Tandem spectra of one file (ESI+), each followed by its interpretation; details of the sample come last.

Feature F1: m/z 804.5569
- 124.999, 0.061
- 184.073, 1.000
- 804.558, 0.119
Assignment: [M+H]+ of PC 38:7, C46H78NO8P (rule-based lipid annotation). tR 10.2 min.
Peak assignments: 804.558 C46H79NO8P+ precursor; 184.073 C5H15NO4P+; 124.999 C2H6O4P+

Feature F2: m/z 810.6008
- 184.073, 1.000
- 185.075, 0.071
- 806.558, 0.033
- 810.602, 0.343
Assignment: phosphatidylcholine; PC 38:4; C46H84NO8P; [M+H]+. tR 10.3 min.
Peak assignments: 810.602 C46H85NO8P+ precursor; 184.073 C5H15NO4P+

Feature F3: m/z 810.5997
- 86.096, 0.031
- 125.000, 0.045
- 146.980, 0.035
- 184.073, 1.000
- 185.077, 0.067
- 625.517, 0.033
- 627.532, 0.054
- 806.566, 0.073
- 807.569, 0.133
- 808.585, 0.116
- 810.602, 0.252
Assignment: C46H85NO8P+; most likely C46H84NO8P as [M+H]+. No structure assigned. tR 10.8 min.
Peak assignments: 810.602 C46H85NO8P+ precursor; 627.532 C41H71O4+; 184.073 C5H15NO4P+; 125.000 C2H6O4P+

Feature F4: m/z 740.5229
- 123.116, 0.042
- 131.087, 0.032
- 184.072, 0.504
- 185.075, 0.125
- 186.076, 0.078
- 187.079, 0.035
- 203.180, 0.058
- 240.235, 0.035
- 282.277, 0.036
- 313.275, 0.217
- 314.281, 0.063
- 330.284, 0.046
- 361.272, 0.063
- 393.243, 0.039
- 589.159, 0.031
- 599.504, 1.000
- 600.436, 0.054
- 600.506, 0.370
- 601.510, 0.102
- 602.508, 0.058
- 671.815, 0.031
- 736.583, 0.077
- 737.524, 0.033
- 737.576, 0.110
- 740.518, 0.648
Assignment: The ion is C41H75NO8P+. Likely class: Glycerophospholipids. tR 11.2 min.
Peak assignments: 740.518 C41H75NO8P+ precursor; 600.436 C33H63NO6P+; 599.504 C39H67O4+; 361.272 C23H37O3+; 313.275 C22H35N+•; 203.180 C15H23+; 184.072 C5H15NO4P+; 123.116 C9H15+

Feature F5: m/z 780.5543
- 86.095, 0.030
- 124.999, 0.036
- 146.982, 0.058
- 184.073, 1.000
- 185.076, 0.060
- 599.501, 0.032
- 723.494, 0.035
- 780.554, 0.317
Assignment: C44H79NO8P+; most likely C44H78NO8P as [M+H]+. No structure assigned. tR 10.5 min.
Peak assignments: 780.554 C44H79NO8P+ precursor; 184.073 C5H15NO4P+

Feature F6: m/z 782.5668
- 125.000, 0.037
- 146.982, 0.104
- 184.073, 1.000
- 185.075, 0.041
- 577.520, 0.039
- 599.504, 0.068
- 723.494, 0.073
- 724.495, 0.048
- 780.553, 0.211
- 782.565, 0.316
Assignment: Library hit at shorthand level: PC 34:1 | C42H82NO8P | [M+Na]+. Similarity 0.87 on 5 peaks. tR 10.7 min.
Peak assignments: 782.565 C42H82NNaO8P+ precursor; 723.494 C39H73NaO8P+ loss of C3H9N; 599.504 C39H67O4+; 146.982 C2H5NaO4P+

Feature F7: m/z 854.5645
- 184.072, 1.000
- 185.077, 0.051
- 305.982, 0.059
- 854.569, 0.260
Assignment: [M+H]+ of PC 42:10, C50H80NO8P. tR 10.3 min.
Peak assignments: 854.569 C50H81NO8P+ precursor; 184.072 C5H15NO4P+

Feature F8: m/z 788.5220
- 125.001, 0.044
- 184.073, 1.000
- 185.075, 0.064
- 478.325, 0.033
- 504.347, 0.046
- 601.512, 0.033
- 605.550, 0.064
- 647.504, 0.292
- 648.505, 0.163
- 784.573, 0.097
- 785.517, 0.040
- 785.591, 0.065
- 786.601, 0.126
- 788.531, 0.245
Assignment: The ion is C45H75NO8P+. tR 10.3 min.
Peak assignments: 647.504 C43H67O4+; 504.347 C33H46NO3+; 184.073 C5H15NO4P+

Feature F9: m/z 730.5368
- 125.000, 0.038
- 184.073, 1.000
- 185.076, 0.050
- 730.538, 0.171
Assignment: C40H77NO8P+; most likely C40H76NO8P as [M+H]+. No structure assigned. Likely class: Glycerophospholipids. tR 11.1 min.
Peak assignments: 730.538 C40H77NO8P+ precursor; 184.073 C5H15NO4P+

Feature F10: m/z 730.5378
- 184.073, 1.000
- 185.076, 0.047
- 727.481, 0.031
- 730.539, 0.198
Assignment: PC 32:2, C40H76NO8P, [M+H]+; phosphatidylcholine by its class-specific fragments. tR 10.5 min.
Peak assignments: 730.539 C40H77NO8P+ precursor; 184.073 C5H15NO4P+

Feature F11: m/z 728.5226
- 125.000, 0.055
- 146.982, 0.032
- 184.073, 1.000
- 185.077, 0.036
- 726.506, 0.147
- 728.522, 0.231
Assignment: C40H75NO8P+; most likely C40H74NO8P as [M+H]+. No structure assigned. tR 10.2 min.
Peak assignments: 728.522 C40H75NO8P+ precursor; 184.073 C5H15NO4P+; 125.000 C2H6O4P+

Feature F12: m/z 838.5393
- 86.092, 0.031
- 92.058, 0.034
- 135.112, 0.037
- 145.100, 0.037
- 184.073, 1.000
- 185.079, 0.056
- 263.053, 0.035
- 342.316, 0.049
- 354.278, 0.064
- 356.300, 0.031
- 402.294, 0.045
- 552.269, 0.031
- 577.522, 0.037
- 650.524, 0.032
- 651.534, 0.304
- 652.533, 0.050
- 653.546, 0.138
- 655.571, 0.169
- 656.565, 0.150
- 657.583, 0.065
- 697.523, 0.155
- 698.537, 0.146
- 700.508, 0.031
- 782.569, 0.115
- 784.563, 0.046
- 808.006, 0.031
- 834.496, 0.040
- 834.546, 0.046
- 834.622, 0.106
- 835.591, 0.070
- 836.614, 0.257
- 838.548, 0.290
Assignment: Precursor ion composition C49H77NO8P+; no structure assigned. tR 10.3 min.
Peak assignments: 653.546 C43H73O4+; 651.534 C43H71O4+; 354.278 C24H36NO+; 184.073 C5H15NO4P+

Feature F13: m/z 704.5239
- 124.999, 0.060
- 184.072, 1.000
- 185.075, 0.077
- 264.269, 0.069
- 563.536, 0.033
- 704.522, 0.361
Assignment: [M+H]+ of PC 30:1, C38H74NO8P (rule-based lipid annotation). Only the total of carbons and double bonds is known. tR 10.7 min.
Peak assignments: 704.522 C38H75NO8P+ precursor; 264.269 C18H34N+; 184.072 C5H15NO4P+; 124.999 C2H6O4P+

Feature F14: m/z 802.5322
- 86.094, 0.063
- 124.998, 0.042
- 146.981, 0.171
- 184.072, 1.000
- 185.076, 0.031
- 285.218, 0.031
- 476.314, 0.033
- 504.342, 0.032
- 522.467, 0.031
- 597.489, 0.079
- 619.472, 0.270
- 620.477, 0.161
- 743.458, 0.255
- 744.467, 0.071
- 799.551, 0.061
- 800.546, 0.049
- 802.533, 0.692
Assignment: The ion is C44H78NNaO8P+. Likely class: Glycerophospholipids. tR 10.5 min.
Peak assignments: 802.533 C44H78NNaO8P+ precursor; 743.458 C41H69NaO8P+ loss of C3H9N; 619.472 C41H63O4+; 146.981 C2H5NaO4P+

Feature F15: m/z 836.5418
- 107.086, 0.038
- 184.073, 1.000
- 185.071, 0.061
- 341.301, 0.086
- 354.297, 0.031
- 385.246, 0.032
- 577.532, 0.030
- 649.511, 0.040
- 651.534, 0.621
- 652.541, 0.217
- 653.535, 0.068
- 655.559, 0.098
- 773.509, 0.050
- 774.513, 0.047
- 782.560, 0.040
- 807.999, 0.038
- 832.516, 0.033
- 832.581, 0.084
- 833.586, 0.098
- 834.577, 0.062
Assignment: C46H79NO10P+; most likely C46H78NO10P as [M+H]+. No structure assigned. tR 10.6 min.
Peak assignments: 773.509 C45H74O8P+ loss of CH5NO2; 652.541 C39H75NO4P+; 651.534 C43H71O4+; 184.073 C5H15NO4P+

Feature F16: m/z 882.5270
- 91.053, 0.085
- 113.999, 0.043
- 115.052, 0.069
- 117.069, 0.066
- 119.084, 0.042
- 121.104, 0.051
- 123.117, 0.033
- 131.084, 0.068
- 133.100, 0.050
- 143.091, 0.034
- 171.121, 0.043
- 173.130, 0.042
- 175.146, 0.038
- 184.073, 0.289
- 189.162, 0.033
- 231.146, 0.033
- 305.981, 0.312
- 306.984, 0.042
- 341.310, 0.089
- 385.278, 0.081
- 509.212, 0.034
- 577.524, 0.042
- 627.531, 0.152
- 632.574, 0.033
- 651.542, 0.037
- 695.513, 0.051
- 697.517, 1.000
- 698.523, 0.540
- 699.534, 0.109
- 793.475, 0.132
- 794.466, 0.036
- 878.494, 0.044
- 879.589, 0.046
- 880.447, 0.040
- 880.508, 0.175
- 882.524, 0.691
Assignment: PS 44:11, C50H76NO10P, [M+H]+; phosphatidylserine by its class-specific fragments. Only the total of carbons and double bonds is known. tR 11.1 min.
Peak assignments: 882.524 C50H77NO10P+ precursor; 793.475 C47H70O8P+ loss of C3H7NO2; 698.523 C43H73NO4P+; 695.513 C44H72O4P+; 627.531 C41H71O4+; 133.100 C10H13+; 131.084 C10H11+; 117.069 C9H9+

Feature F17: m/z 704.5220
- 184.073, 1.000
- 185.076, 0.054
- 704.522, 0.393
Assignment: Level 3: PC 30:1 | C38H74NO8P | [M+H]+. Sum composition; the individual chains are not resolved. tR 10.2 min.
Peak assignments: 184.073 C5H15NO4P+

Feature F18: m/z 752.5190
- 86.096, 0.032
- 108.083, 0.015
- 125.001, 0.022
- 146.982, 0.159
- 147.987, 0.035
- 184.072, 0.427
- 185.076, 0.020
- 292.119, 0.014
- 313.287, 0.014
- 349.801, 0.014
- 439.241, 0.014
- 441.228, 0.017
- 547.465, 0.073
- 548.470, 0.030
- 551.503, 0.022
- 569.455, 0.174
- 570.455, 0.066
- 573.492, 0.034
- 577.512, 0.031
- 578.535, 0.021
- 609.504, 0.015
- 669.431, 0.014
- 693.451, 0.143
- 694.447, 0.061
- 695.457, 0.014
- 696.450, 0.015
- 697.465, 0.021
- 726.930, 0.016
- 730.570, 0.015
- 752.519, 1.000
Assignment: The ion is C40H76NNaO8P+. This ion alone may not settle the call. tR 10.6 min.
Peak assignments: 752.519 C40H76NNaO8P+ precursor; 577.512 C35H70NaO4+; 551.503 C35H67O4+; 547.465 C33H64NaO4+; 86.096 C5H12N+

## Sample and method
Sample origin: Mus musculus
Acquired on: Bruker impact HD (Q-TOF)
Study design: Maternal and fetal metabolites of pregnant mice at embryonic day 16.5 were profiled by LC-MS.
Sample metadata: time: embryonic day 16.5
Project: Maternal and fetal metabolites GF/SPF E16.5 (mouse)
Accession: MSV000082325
